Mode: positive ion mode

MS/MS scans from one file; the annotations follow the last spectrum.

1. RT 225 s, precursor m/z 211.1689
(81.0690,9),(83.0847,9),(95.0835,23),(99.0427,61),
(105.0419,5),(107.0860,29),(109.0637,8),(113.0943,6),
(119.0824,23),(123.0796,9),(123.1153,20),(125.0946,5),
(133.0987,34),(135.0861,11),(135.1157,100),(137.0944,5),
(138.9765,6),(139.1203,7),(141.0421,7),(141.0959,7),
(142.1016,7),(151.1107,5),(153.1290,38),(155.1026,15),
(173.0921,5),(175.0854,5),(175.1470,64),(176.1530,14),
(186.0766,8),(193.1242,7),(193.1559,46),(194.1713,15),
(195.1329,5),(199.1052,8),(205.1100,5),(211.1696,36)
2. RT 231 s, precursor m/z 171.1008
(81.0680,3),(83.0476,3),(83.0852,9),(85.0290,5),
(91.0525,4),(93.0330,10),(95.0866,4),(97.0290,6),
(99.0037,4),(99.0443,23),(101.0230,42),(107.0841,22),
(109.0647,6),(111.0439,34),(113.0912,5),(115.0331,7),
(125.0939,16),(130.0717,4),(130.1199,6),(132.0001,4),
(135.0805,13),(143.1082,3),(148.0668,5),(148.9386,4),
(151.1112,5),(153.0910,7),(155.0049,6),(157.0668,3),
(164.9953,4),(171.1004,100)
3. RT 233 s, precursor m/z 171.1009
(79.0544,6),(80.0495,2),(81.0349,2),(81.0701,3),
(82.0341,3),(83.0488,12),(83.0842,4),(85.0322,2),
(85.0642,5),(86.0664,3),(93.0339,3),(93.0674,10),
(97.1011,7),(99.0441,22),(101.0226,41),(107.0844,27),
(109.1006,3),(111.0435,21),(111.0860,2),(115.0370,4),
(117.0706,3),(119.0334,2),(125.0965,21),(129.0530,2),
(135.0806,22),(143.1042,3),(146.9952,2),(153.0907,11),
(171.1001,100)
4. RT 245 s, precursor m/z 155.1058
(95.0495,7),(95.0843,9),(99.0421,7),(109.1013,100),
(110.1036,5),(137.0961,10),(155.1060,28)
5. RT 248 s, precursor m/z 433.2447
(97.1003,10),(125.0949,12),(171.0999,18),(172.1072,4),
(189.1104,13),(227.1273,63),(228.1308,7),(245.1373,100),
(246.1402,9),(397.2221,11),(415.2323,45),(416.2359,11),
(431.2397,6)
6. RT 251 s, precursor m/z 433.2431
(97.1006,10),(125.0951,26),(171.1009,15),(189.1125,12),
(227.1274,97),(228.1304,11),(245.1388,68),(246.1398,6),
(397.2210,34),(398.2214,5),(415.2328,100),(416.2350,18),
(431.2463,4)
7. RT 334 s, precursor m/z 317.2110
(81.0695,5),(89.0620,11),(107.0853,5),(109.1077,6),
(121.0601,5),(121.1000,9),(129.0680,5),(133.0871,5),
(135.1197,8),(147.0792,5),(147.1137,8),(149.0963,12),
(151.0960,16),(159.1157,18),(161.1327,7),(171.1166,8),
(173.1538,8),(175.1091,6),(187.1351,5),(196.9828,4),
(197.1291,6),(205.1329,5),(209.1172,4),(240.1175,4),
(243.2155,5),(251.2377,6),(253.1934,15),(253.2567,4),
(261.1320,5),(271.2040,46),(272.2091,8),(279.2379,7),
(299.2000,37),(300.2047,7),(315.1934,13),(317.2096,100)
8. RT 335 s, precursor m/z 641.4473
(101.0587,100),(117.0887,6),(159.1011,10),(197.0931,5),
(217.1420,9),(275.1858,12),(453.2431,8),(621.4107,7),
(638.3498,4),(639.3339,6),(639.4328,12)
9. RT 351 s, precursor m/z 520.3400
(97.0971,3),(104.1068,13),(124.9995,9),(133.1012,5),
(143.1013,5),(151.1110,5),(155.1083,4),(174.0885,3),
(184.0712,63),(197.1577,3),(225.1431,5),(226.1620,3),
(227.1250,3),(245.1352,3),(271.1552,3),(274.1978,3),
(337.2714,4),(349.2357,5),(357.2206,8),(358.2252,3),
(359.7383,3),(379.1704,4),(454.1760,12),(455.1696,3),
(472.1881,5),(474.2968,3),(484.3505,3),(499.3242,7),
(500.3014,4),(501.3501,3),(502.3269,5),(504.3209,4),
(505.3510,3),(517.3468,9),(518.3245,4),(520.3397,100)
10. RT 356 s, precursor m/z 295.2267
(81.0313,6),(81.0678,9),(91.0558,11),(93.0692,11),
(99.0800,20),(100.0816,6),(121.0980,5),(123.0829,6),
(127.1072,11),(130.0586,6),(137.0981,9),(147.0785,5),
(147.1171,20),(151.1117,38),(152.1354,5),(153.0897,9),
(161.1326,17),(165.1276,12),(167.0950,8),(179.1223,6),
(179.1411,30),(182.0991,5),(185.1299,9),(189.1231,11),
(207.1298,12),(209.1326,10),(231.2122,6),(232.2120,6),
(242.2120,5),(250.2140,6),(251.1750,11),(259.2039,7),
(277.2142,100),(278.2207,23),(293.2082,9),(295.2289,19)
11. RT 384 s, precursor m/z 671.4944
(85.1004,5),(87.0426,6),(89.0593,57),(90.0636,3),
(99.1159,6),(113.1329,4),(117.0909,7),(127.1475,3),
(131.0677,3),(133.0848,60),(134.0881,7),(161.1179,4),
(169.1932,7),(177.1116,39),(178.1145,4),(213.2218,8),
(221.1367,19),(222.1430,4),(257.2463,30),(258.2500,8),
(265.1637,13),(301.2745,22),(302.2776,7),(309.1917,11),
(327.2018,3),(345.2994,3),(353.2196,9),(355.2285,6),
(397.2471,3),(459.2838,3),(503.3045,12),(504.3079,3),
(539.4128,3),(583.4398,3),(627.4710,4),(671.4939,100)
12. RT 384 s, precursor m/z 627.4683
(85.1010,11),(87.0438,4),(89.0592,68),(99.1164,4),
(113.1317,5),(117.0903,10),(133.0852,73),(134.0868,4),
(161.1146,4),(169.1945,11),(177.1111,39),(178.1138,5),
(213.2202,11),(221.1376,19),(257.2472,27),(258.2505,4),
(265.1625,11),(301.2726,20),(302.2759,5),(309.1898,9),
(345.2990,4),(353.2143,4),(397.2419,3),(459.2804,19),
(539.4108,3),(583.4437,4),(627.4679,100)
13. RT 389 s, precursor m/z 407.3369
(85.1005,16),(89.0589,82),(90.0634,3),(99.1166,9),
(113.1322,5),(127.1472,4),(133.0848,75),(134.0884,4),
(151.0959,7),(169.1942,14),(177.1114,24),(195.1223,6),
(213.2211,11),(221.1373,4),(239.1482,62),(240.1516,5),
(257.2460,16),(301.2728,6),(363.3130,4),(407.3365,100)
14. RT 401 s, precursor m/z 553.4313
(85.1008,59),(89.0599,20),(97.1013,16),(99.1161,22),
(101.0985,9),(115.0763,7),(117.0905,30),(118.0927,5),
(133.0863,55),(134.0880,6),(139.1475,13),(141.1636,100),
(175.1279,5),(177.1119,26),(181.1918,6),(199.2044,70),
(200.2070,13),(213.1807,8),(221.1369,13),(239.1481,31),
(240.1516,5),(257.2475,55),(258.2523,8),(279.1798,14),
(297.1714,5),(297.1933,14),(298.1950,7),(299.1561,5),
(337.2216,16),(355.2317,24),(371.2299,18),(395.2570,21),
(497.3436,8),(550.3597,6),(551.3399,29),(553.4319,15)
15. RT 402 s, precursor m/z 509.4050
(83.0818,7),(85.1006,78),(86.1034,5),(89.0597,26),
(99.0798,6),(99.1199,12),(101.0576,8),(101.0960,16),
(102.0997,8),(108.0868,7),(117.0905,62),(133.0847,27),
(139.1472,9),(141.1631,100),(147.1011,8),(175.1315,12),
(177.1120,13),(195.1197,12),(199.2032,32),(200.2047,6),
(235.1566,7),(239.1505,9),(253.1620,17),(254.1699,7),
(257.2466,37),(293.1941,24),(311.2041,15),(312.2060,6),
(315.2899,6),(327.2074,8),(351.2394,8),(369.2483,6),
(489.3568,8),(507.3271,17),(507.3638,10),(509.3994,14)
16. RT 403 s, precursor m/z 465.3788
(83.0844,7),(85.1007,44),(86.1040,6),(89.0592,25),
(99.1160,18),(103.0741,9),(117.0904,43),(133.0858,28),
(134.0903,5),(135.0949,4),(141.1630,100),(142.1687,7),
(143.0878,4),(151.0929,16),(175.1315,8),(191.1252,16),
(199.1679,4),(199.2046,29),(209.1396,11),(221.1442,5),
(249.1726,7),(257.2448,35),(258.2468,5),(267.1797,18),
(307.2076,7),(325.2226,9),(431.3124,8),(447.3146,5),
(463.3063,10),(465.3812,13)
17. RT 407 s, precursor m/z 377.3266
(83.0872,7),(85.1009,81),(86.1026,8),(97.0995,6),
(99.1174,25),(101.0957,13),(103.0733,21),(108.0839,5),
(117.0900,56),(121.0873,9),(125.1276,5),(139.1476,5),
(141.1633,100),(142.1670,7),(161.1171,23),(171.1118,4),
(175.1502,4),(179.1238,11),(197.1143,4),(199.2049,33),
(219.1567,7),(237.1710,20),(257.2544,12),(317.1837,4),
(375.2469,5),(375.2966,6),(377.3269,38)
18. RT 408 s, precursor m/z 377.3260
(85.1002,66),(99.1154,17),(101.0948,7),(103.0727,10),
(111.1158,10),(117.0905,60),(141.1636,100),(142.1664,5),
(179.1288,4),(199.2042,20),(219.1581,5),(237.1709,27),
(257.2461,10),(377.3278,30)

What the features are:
1 (211.1689): Composition C13H23O2+; not identified further.
Chance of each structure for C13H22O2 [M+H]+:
Octahydro-2,5,5,8a-tetramethyl-7H-1-benzopyran-7-one, CC1CCC2C(C)(C)CC(=O)CC2(C)O1: 4%
6-methyl-2-(2-oxopropyl)-3-propan-2-ylcyclohexan-1-one, CC(=O)CC1C(=O)C(C)CCC1C(C)C: 4%
9-pentyl-1-oxaspiro[4.4]nonan-2-one, CCCCCC1CCCC12CCC(=O)O2: 3%
something else: 89%
Peak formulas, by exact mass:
211.1696: C13H23O2+ precursor
175.1470: C13H19+ (loss of 2 H2O)
151.1107: C10H15O+ (loss of C3H8O)
135.1157: C10H15+ (loss of C3H8O2)
123.0796: C8H11O+ (loss of C5H12O)
109.0637: C7H9O+ (loss of C6H14O)
107.0860: C8H11+ (loss of C5H12O2)
99.0427: C5H7O2+ (loss of C8H16)
83.0847: C6H11+ (loss of C7H12O2)
81.0690: C6H9+ (loss of C7H14O2)
2 (171.1008): Ion C9H15O3+, likely [M+H]+ of C9H14O3; structure open. Confidence 0.91.
Peak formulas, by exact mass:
171.1004: C9H15O3+ precursor
153.0910: C9H13O2+ (loss of H2O)
135.0805: C9H11O+ (loss of 2 H2O)
111.0439: C6H7O2+ (loss of C3H8O)
109.0647: C7H9O+ (loss of C2H6O2)
107.0841: C8H11+ (loss of CH2O2 + H2O)
101.0230: C4H5O3+ (loss of C5H10)
99.0443: C5H7O2+ (loss of C4H8O)
93.0330: C6H5O+ (loss of C3H10O2)
85.0290: C4H5O2+ (loss of C5H10O)
83.0852: C6H11+ (loss of C3H4O3)
3 (171.1009): Ion C9H15O3+, likely [M+H]+ of C9H14O3; structure open.
Peak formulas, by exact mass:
171.1001: C9H15O3+ precursor
153.0907: C9H13O2+ (loss of H2O)
135.0806: C9H11O+ (loss of 2 H2O)
125.0965: C8H13O+ (loss of CH2O2)
111.0435: C6H7O2+ (loss of C3H8O)
109.1006: C8H13+ (loss of CH2O3)
107.0844: C8H11+ (loss of CH2O2 + H2O)
101.0226: C4H5O3+ (loss of C5H10)
99.0441: C5H7O2+ (loss of C4H8O)
97.1011: C7H13+ (loss of C2H2O3)
93.0339: C6H5O+ (loss of C3H10O2)
85.0642: C5H9O+ (loss of C4H6O2)
83.0842: C6H11+ (loss of C3H4O3)
83.0488: C5H7O+ (loss of C4H8O2)
81.0701: C6H9+ (loss of C3H6O3)
79.0544: C6H7+ (loss of C3H8O3)
4 (155.1058): Ion C9H15O2+, likely [M+H]+ of C9H14O2; structure open.
Chance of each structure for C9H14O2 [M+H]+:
2-nonen-4-olide, CCCCCC1C=CC(=O)O1: 43%
2-butan-2-yl-2,3-dihydropyran-6-one, CCC(C)C1CC=CC(=O)O1: 5%
2-butyl-3-methyl-2H-furan-5-one, CCCCC1OC(=O)C=C1C: 3%
something else: 49%
Peak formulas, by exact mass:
155.1060: C9H15O2+ precursor
137.0961: C9H13O+ (loss of H2O)
109.1013: C8H13+ (loss of CH2O2)
95.0843: C7H11+ (loss of C2H4O2)
95.0495: C6H7O+ (loss of C3H8O)
5 (433.2447): Ion formula probably C21H37O9+.
Peak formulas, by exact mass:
415.2323: C21H35O8+ (loss of H2O)
397.2221: C21H33O7+ (loss of 2 H2O)
245.1373: C12H21O5+ (loss of C9H16O4)
227.1273: C12H19O4+
189.1104: C9H17O4+
171.0999: C9H15O3+
125.0949: C8H13O+
97.1003: C7H13+
6 (433.2431): Ion formula probably C21H37O9+.
Peak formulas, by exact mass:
415.2328: C21H35O8+ (loss of H2O)
397.2210: C21H33O7+ (loss of 2 H2O)
227.1274: C12H19O4+
171.1009: C9H15O3+
125.0951: C8H13O+
97.1006: C7H13+
7 (317.2110): Composition C20H29O3+; not identified further. Confidence 1.00.
Chance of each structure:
CC(C)C1(O)C=C2C(=O)CC3C(C)(C(=O)O)CCCC3(C)C2CC1 as [M+H-H2O]+: 9%
C=CC1(C)C=C2C(=O)CC3C(C)(C(=O)O)CCCC3(C)C2CC1 as [M+H]+: 5%
something else: 86%
Peak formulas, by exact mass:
317.2096: C20H29O3+ precursor
299.2000: C20H27O2+ (loss of H2O)
271.2040: C19H27O+ (loss of CH2O2)
253.1934: C19H25+ (loss of CH2O2 + H2O)
209.1172: C12H17O3+ (loss of C8H12)
173.1538: C10H21O2+ (loss of C10H8O)
171.1166: C13H15+ (loss of C7H14O3)
161.1327: C12H17+ (loss of C8H12O3)
159.1157: C12H15+ (loss of C8H14O3)
149.0963: C10H13O+ (loss of C10H16O2)
147.0792: C10H11O+ (loss of C10H18O2)
121.1000: C9H13+ (loss of C11H16O3)
107.0853: C8H11+
81.0695: C6H9+
8 (641.4473): Composition C32H65O12+; not identified further. Confidence 0.92.
Peak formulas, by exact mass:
217.1420: C11H21O4+
159.1011: C8H15O3+
101.0587: C5H9O2+
9 (520.3400): lysophosphatidylcholine; LPC 18:2; C26H50NO7P; [M+H]+.
Peak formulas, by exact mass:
520.3397: C26H51NO7P+ precursor
502.3269: C26H49NO6P+ (loss of H2O)
474.2968: C24H45NO6P+ (loss of C2H6O)
337.2714: C21H37O3+ (loss of C5H14NO4P)
151.1110: C10H15O+
133.1012: C10H13+
124.9995: C2H6O4P+
104.1068: C5H14NO+
10 (295.2267): Composition C18H31O3+; not identified further. Confidence 1.00.
Peak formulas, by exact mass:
295.2289: C18H31O3+ precursor
277.2142: C18H29O2+ (loss of H2O)
259.2039: C18H27O+ (loss of 2 H2O)
165.1276: C11H17O+ (loss of C7H14O2)
161.1326: C12H17+ (loss of C6H14O3)
153.0897: C9H13O2+ (loss of C9H18O)
151.1117: C10H15O+ (loss of C8H16O2)
147.1171: C11H15+ (loss of C7H16O3)
99.0800: C6H11O+ (loss of C12H20O2)
93.0692: C7H9+
11 (671.4944): Ion C34H71O12+, likely [M+H]+ of C34H70O12; structure open. Class: Organooxygen compounds.
Chance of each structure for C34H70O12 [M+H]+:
CCCCCCCCCCCCOCCOCCOCCOCCOCCOCCOCCOCCOCCOCCOCCO: 45%
something else: 55%
Peak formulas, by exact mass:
671.4939: C34H71O12+ precursor
583.4398: C30H63O10+ (loss of C4H8O2)
539.4128: C28H59O9+ (loss of C6H12O3)
503.3045: C22H47O12+ (loss of C12H24)
345.2994: C20H41O4+
265.1637: C12H25O6+
257.2463: C16H33O2+
221.1367: C10H21O5+
177.1116: C8H17O4+
133.0848: C6H13O3+
127.1475: C9H19+
117.0909: C6H13O2+
113.1329: C8H17+
99.1159: C7H15+
89.0593: C4H9O2+
85.1004: C6H13+
12 (627.4683): Ion C32H67O11+, likely [M+H]+ of C32H66O11; structure open. Class: Organooxygen compounds. Confidence 0.98.
Chance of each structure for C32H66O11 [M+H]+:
CCCCCCCCCCCCOCCOCCOCCOCCOCCOCCOCCOCCOCCOCCO: 46%
something else: 54%
Peak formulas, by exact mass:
627.4679: C32H67O11+ precursor
539.4108: C28H59O9+ (loss of C4H8O2)
397.2419: C18H37O9+
353.2143: C16H33O8+
345.2990: C20H41O4+
309.1898: C14H29O7+
301.2726: C18H37O3+
265.1625: C12H25O6+
257.2472: C16H33O2+
221.1376: C10H21O5+
213.2202: C14H29O+
177.1111: C8H17O4+
169.1945: C12H25+
133.0852: C6H13O3+
117.0903: C6H13O2+
113.1317: C8H17+
99.1164: C7H15+
89.0592: C4H9O2+
87.0438: C4H7O2+
85.1010: C6H13+
13 (407.3369): Laureth-5, C22H46O6, [M+H]+, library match (level 2). SMILES CCCCCCCCCCCCOCCOCCOCCOCCOCCO Chain isomers are possible. (Organic oxygen compounds / Organooxygen compounds).
Peak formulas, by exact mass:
407.3365: C22H47O6+ precursor
239.1482: C10H23O6+ (loss of C12H24)
195.1223: C8H19O5+
169.1942: C12H25+
151.0959: C6H15O4+
127.1472: C9H19+
113.1322: C8H17+
99.1166: C7H15+
85.1005: C6H13+
14 (553.4313): Ion C29H61O9+, likely [M+H]+ of C29H60O9; structure open. Class: Organooxygen compounds. Confidence 0.96.
Chance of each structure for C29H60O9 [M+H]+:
CCCCCCCCCCOCC(C)OCC(C)OCC(C)OCCOCCOCCOCCOCCO (in silico): 17%
something else: 83%
Peak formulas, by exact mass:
553.4319: C29H61O9+ precursor
355.2317: C16H35O8+ (loss of C13H26O)
337.2216: C16H33O7+
279.1798: C13H27O6+
257.2475: C16H33O2+
239.1481: C10H23O6+
221.1369: C10H21O5+
199.2044: C13H27O+
177.1119: C8H17O4+
141.1636: C10H21+
139.1475: C10H19+
133.0863: C6H13O3+
117.0905: C6H13O2+
99.1161: C7H15+
97.1013: C7H13+
89.0599: C4H9O2+
85.1008: C6H13+
15 (509.4050): Ion C27H57O8+, likely [M+H]+ of C27H56O8; structure open. Class: Organooxygen compounds. Confidence 0.91.
Chance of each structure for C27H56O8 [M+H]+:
CCCCCCCCCCOCC(C)OCC(C)OCC(C)OCCOCCOCCOCCO (in silico): 19%
something else: 81%
Peak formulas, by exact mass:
509.3994: C27H57O8+ precursor
369.2483: C17H37O8+ (loss of C10H20)
311.2041: C14H31O7+ (loss of C13H26O)
293.1941: C14H29O6+
257.2466: C16H33O2+
175.1315: C9H19O3+
147.1011: C7H15O3+
141.1631: C10H21+
139.1472: C10H19+
117.0905: C6H13O2+
101.0960: C6H13O+
99.0798: C6H11O+
85.1006: C6H13+
16 (465.3788): Ion C25H53O7+, likely [M+H]+ of C25H52O7; structure open. Class: Organooxygen compounds.
Chance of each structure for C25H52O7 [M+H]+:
CCCCCCCCCCOCC(C)OCC(C)OCC(C)OCCOCCOCCO (in silico): 14%
something else: 86%
Peak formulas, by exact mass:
465.3812: C25H53O7+ precursor
267.1797: C12H27O6+ (loss of C13H26O)
199.2046: C13H27O+
199.1679: C12H23O2+
175.1315: C9H19O3+
141.1630: C10H21+
117.0904: C6H13O2+
103.0741: C5H11O2+
99.1160: C7H15+
85.1007: C6H13+
83.0844: C6H11+
17 (377.3266): Ion C21H45O5+, likely [M+H]+ of C21H44O5; structure open. Class: Organooxygen compounds.
Peak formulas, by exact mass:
377.3269: C21H45O5+ precursor
199.2049: C13H27O+ (loss of C8H18O4)
161.1171: C8H17O3+
141.1633: C10H21+
139.1476: C10H19+
117.0900: C6H13O2+
101.0957: C6H13O+
99.1174: C7H15+
85.1009: C6H13+
18 (377.3260): Ion C21H45O5+, likely [M+H]+ of C21H44O5; structure open. Class: Organooxygen compounds. Confidence 0.92.
Peak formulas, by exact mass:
377.3278: C21H45O5+ precursor
257.2461: C16H33O2+ (loss of C5H12O3)
219.1581: C11H23O4+ (loss of C10H22O)
199.2042: C13H27O+ (loss of C8H18O4)
141.1636: C10H21+
117.0905: C6H13O2+
111.1158: C8H15+
101.0948: C6H13O+
85.1002: C6H13+
